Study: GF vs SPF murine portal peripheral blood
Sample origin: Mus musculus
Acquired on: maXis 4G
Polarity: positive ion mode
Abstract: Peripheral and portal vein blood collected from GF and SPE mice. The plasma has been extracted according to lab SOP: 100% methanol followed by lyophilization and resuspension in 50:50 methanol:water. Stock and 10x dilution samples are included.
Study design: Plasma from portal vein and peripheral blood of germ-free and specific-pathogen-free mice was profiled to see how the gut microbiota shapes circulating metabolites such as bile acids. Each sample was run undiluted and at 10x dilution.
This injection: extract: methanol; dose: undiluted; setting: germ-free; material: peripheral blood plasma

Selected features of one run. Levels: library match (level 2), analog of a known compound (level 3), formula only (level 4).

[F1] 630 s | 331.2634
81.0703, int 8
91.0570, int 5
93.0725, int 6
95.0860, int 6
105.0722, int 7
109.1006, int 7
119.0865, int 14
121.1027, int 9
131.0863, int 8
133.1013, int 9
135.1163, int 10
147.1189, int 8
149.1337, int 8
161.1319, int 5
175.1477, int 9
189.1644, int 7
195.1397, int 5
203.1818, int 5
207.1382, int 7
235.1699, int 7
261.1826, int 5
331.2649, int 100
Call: The ion is C22H35O2+. Likely class: Fatty Acyls. (p = 1.00).
Peaks:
- 331.2649 C22H35O2+ (precursor)
- 235.1699 C15H23O2+
- 207.1382 C13H19O2+
- 203.1818 C15H23+
- 195.1397 C12H19O2+
- 189.1644 C14H21+
- 175.1477 C13H19+
- 161.1319 C12H17+
- 149.1337 C11H17+
- 147.1189 C11H15+
- 135.1163 C10H15+
- 133.1013 C10H13+
- 131.0863 C10H11+
- 121.1027 C9H13+
- 119.0865 C9H11+
- 109.1006 C8H13+
- 95.0860 C7H11+
- 81.0703 C6H9+

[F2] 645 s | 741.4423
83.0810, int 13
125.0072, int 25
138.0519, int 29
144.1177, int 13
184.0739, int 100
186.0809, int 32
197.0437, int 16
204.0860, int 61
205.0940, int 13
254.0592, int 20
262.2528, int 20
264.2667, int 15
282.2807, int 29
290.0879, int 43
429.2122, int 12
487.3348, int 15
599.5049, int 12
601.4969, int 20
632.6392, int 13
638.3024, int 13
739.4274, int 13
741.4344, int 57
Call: Not annotated.

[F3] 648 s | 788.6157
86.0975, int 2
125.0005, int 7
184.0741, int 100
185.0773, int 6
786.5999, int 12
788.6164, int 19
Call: [M+H]+ of PC 36:1, C44H86NO8P (rule-based lipid annotation).
Peaks:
- 788.6164 C44H87NO8P+ (precursor)
- 184.0741 C5H15NO4P+
- 125.0005 C2H6O4P+

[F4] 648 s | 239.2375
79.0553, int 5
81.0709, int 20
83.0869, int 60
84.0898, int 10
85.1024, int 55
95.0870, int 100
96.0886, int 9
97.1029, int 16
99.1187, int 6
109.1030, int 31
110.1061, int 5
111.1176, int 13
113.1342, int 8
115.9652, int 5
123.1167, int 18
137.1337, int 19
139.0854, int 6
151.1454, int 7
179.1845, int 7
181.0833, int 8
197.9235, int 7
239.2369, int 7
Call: The ion is C16H31O+. Likely class: Fatty Acyls. (p = 1.00).
Peaks:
- 239.2369 C16H31O+ (precursor)
- 137.1337 C10H17+
- 123.1167 C9H15+
- 113.1342 C8H17+
- 111.1176 C8H15+
- 109.1030 C8H13+
- 99.1187 C7H15+
- 97.1029 C7H13+
- 95.0870 C7H11+
- 85.1024 C6H13+
- 83.0869 C6H11+
- 81.0709 C6H9+
- 79.0553 C6H7+

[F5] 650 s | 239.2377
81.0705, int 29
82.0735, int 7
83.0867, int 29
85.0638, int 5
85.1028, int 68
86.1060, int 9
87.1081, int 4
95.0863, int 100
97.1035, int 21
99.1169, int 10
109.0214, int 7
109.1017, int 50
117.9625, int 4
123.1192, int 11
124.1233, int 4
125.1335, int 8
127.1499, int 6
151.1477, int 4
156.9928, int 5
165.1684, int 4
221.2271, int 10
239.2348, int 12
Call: The ion is C16H31O+. Likely class: Fatty Acyls. (p = 1.00).
Peaks:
- 221.2271 C16H29+
- 151.1477 C11H19+
- 127.1499 C9H19+
- 125.1335 C9H17+
- 109.1017 C8H13+
- 99.1169 C7H15+
- 95.0863 C7H11+
- 85.1028 C6H13+
- 85.0638 C5H9O+
- 83.0867 C6H11+
- 81.0705 C6H9+

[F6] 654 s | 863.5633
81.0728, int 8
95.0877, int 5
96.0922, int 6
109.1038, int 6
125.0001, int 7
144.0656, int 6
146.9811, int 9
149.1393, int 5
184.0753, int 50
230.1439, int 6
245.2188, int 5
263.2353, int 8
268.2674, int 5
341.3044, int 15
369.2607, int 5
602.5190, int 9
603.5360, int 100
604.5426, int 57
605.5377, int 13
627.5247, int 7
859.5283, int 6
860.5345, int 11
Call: Unassigned.

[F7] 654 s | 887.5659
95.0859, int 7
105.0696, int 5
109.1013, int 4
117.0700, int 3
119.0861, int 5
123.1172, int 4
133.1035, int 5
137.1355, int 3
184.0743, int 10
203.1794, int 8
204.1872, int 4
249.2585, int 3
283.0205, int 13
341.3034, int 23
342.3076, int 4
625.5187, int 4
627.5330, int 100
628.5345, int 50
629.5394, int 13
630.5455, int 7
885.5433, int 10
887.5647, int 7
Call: C47H84O13P+; most likely C47H83O13P as [M+H]+. No structure assigned. Likely class: Glycerophospholipids. (p = 0.95).
Peaks:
- 887.5647 C47H84O13P+ (precursor)
- 283.0205 C8H12O9P+
- 203.1794 C15H23+
- 119.0861 C9H11+
- 109.1013 C8H13+
- 105.0696 C8H9+
- 95.0859 C7H11+

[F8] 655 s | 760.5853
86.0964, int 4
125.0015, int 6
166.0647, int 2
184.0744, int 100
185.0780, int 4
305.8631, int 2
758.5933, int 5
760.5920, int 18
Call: Level 3: PC 34:1 | C42H82NO8P | [M+H]+. Only the total of carbons and double bonds is known.
Peaks:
- 760.5920 C42H83NO8P+ (precursor)
- 184.0744 C5H15NO4P+
- 125.0015 C2H6O4P+
- 86.0964 C5H12N+

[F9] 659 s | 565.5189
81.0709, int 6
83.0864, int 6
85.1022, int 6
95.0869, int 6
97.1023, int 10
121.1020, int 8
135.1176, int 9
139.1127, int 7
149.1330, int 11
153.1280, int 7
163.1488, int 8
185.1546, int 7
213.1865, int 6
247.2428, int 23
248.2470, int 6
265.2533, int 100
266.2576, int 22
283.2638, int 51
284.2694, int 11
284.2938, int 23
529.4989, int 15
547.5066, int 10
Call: The ion is C36H69O4+. (p = 1.00).
Peaks:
- 547.5066 C36H67O3+
- 529.4989 C36H65O2+
- 283.2638 C18H35O2+
- 265.2533 C18H33O+
- 247.2428 C18H31+
- 213.1865 C13H25O2+
- 185.1546 C11H21O2+
- 163.1488 C12H19+
- 153.1280 C10H17O+
- 149.1330 C11H17+
- 139.1127 C9H15O+
- 135.1176 C10H15+
- 121.1020 C9H13+
- 97.1023 C7H13+
- 95.0869 C7H11+
- 85.1022 C6H13+
- 83.0864 C6H11+
- 81.0709 C6H9+

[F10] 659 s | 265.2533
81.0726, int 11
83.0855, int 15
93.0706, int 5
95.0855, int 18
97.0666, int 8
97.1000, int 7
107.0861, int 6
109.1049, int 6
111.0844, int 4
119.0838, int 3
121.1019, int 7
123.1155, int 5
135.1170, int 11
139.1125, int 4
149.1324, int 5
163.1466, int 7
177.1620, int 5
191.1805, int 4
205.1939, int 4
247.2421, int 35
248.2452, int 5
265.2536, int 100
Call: The ion is C18H33O+. (p = 1.00) Co-elutes with F9, which gives this ion as a fragment: possibly formed in the source.
Peaks:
- 265.2536 C18H33O+ (precursor)
- 247.2421 C18H31+
- 191.1805 C14H23+
- 149.1324 C11H17+
- 139.1125 C9H15O+
- 135.1170 C10H15+
- 121.1019 C9H13+
- 107.0861 C8H11+
- 97.0666 C6H9O+
- 95.0855 C7H11+
- 93.0706 C7H9+
- 83.0855 C6H11+

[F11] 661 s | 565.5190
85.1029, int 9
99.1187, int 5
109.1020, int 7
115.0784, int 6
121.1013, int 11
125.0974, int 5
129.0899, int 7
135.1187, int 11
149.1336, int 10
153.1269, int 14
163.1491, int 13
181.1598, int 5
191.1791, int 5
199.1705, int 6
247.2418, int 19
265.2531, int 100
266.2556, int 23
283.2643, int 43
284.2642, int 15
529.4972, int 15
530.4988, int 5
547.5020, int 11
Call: The ion is C36H69O4+. (p = 1.00).
Peaks:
- 529.4972 C36H65O2+
- 283.2643 C18H35O2+
- 265.2531 C18H33O+
- 247.2418 C18H31+
- 199.1705 C12H23O2+
- 191.1791 C14H23+
- 181.1598 C12H21O+
- 163.1491 C12H19+
- 153.1269 C10H17O+
- 149.1336 C11H17+
- 135.1187 C10H15+
- 125.0974 C8H13O+
- 121.1013 C9H13+
- 109.1020 C8H13+
- 99.1187 C7H15+
- 85.1029 C6H13+

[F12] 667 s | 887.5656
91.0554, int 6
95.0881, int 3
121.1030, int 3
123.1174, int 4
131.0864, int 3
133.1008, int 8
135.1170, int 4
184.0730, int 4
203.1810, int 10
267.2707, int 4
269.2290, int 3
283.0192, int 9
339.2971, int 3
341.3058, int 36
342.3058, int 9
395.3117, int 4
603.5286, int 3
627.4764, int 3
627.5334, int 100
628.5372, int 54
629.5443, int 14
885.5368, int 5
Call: C47H84O13P+; most likely C47H83O13P as [M+H]+. No structure assigned. (p = 0.97).
Peaks:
- 341.3058 C21H41O3+
- 283.0192 C15H8O4P+
- 203.1810 C15H23+
- 133.1008 C10H13+
- 91.0554 C7H7+

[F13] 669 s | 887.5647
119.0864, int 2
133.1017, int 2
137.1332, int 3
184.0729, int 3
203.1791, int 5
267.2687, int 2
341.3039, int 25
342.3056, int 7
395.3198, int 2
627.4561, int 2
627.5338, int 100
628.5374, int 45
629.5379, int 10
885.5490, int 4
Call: C47H84O13P+; most likely C47H83O13P as [M+H]+. No structure assigned. (p = 0.98).
Peaks:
- 341.3039 C21H41O3+
- 203.1791 C15H23+

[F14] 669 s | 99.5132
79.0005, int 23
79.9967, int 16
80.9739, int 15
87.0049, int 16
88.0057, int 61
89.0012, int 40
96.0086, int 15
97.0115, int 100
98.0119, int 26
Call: Unknown.

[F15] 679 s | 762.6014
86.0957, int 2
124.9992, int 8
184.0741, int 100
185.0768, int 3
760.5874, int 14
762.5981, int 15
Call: Lipid: PC 34:0 (C42H84NO8P, [M+H]+).
Peaks:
- 762.5981 C42H85NO8P+ (precursor)
- 184.0741 C5H15NO4P+
- 124.9992 C2H6O4P+

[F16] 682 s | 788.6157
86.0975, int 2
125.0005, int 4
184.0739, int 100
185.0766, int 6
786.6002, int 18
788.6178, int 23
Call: [M+H]+ of PC 36:1, C44H86NO8P (rule-based lipid annotation).
Peaks:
- 788.6178 C44H87NO8P+ (precursor)
- 184.0739 C5H15NO4P+
- 125.0005 C2H6O4P+

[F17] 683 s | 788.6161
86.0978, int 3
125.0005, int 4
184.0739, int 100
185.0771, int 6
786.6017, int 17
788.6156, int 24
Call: phosphatidylcholine; PC 36:1; C44H86NO8P; [M+H]+.
Peaks:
- 788.6156 C44H87NO8P+ (precursor)
- 184.0739 C5H15NO4P+
- 125.0005 C2H6O4P+

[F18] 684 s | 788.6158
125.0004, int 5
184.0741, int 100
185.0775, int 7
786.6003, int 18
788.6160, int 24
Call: PC 36:1, C44H86NO8P, [M+H]+; phosphatidylcholine by its class-specific fragments. Only the total of carbons and double bonds is known.
Peaks:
- 788.6160 C44H87NO8P+ (precursor)
- 184.0741 C5H15NO4P+
- 125.0004 C2H6O4P+

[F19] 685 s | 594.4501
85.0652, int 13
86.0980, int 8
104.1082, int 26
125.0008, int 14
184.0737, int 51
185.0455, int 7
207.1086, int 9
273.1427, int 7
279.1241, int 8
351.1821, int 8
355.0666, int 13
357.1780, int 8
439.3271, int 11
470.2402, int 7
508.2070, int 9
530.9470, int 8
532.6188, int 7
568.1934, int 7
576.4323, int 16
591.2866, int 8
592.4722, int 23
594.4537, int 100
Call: LPC 23:0, C31H64NO7P, [M+H]+; lysophosphatidylcholine by its class-specific fragments.
Peaks:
- 594.4537 C31H65NO7P+ (precursor)
- 184.0737 C5H15NO4P+
- 125.0008 C2H6O4P+
- 104.1082 C5H14NO+
- 86.0980 C5H12N+
- 85.0652 C5H9O+

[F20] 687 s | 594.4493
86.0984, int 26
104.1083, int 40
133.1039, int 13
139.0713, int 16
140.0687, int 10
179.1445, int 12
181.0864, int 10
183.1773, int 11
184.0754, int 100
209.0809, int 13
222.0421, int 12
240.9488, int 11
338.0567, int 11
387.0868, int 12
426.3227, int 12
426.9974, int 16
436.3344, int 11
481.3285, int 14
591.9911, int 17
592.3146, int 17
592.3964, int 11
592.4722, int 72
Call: lysophosphatidylcholine; LPC 23:0; C31H64NO7P; [M+H]+.
Peaks:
- 481.3285 C24H50O7P+
- 209.0809 C11H13O4+
- 181.0864 C10H13O3+
- 179.1445 C12H19O+
- 104.1083 C5H14NO+
- 86.0984 C5H12N+

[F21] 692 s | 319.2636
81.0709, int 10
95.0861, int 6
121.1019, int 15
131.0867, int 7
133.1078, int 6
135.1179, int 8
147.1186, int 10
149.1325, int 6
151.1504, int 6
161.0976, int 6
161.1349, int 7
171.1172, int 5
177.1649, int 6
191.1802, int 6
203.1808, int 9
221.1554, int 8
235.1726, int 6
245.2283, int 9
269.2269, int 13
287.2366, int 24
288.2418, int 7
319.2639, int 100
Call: Level 3: C21H34O2 | [M+H]+ | FA 20:4 methyl ester or isomer.
Peaks:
- 319.2639 C21H35O2+ (precursor)
- 287.2366 C20H31O+
- 269.2269 C20H29+
- 245.2283 C18H29+
- 235.1726 C15H23O2+
- 221.1554 C14H21O2+
- 203.1808 C15H23+
- 191.1802 C14H23+
- 177.1649 C13H21+
- 171.1172 C13H15+
- 161.0976 C11H13O+
- 151.1504 C11H19+
- 149.1325 C11H17+
- 147.1186 C11H15+
- 135.1179 C10H15+
- 131.0867 C10H11+
- 121.1019 C9H13+
- 95.0861 C7H11+

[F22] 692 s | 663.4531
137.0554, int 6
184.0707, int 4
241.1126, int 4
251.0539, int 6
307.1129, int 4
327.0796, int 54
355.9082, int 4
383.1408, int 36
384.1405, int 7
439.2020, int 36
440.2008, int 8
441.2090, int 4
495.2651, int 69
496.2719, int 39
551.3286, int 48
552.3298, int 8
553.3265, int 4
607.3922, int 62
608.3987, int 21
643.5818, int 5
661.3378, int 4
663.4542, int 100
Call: Formula C42H63O4P, ion [M+H]+. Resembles Tris(2,4-di-tert-butylphenyl)phosphate (CC(C)(C)c1cc(C(C)(C)C)ccc1OP(=O)(Oc1ccc(C(C)(C)C)cc1C(C)(C)C)Oc1ccc(C(C)(C)C)cc1C(C)(C)C) but not peak for peak; possibly an isomer.
Peaks:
- 663.4542 C42H64O4P+ (precursor)
- 607.3922 C38H56O4P+
- 551.3286 C34H48O4P+
- 495.2651 C30H40O4P+
- 439.2020 C26H32O4P+
- 383.1408 C22H24O4P+

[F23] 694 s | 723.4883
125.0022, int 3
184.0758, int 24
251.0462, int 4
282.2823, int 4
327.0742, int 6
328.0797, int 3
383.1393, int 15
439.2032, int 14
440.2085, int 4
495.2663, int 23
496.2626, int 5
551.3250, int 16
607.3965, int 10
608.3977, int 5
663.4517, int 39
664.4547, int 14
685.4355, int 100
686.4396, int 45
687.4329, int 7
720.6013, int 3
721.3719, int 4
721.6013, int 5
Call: Unassigned.

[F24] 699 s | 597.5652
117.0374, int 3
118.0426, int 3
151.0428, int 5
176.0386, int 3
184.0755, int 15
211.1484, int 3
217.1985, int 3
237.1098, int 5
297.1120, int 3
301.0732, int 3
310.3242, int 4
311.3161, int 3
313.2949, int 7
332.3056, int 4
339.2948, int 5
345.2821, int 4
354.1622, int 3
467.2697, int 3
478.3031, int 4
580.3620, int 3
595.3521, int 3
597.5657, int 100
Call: Not annotated.

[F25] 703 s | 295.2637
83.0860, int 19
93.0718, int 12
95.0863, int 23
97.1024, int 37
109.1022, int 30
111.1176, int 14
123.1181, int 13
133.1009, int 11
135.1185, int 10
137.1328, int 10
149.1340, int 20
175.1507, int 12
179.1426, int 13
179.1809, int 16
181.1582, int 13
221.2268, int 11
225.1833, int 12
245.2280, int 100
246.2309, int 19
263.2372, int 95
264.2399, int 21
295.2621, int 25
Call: The ion is C19H35O2+. (p = 1.00).
Peaks:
- 295.2621 C19H35O2+ (precursor)
- 263.2372 C18H31O+
- 245.2280 C18H29+
- 221.2268 C16H29+
- 181.1582 C12H21O+
- 179.1809 C13H23+
- 179.1426 C12H19O+
- 149.1340 C11H17+
- 137.1328 C10H17+
- 135.1185 C10H15+
- 133.1009 C10H13+
- 123.1181 C9H15+
- 111.1176 C8H15+
- 109.1022 C8H13+
- 97.1024 C7H13+
- 95.0863 C7H11+
- 93.0718 C7H9+
- 83.0860 C6H11+
